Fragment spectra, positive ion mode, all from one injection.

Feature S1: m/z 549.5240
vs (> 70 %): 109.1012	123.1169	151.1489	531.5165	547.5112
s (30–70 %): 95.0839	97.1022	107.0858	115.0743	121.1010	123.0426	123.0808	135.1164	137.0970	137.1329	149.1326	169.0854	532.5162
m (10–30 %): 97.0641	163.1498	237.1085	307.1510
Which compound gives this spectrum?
Assigned ions: 531.5165 C36H67O2+, 151.1489 C11H19+. Level 4: C36H69O3+. RT 11.0 min.

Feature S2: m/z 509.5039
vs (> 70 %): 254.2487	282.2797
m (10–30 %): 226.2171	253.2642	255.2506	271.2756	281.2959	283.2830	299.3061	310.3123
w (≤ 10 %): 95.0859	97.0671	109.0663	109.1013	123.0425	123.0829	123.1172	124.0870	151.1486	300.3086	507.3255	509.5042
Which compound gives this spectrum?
Peaks explained: 310.3123 C20H40NO+, 299.3061 C18H39N2O+, 282.2797 C18H36NO+, 271.2756 C16H35N2O+, 254.2487 C16H32NO+, 226.2171 C14H28NO+. Likely formula C32H64N2O2 ([M+H]+, ion C32H65N2O2+). Estimated probability 0.93. RT 11.0 min.
Chance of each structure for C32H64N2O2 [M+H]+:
- 50% N-[2-(tetradecanoylamino)ethyl]hexadecanamide, CCCCCCCCCCCCCCCC(=O)NCCNC(=O)CCCCCCCCCCCCC
- 50% not listed

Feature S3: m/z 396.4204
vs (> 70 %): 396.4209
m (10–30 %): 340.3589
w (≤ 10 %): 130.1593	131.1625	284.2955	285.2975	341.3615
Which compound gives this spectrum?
Fragment formulas: 340.3589 C22H46NO+, 284.2955 C18H38NO+, 130.1593 C8H20N+. Likely formula C26H53NO ([M+H]+, ion C26H54NO+). Estimated probability 0.97. RT 11.0 min.
Chance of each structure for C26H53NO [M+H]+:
- 24% N,N-dibutyloctadecanamide, CCCCCCCCCCCCCCCCCC(=O)N(CCCC)CCCC
- 21% N,N-bis(2-methylpropyl)octadecanamide, CCCCCCCCCCCCCCCCCC(=O)N(CC(C)C)CC(C)C
- 4% N,N-di(butan-2-yl)octadecanamide, CCCCCCCCCCCCCCCCCC(=O)N(C(C)CC)C(C)CC
- 51% not listed

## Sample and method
Source given for the study: food metagenome
Acquired on: maXis
Preparation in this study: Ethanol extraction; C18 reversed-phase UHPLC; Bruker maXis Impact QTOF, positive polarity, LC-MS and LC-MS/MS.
Sample: setting: Amazon food; extract: ethanol; food: Cheese pastry; material: food; method: C18 RP-UHPLC, maXis Impact, positive mode
Data set: UrbanizationGradient Foods
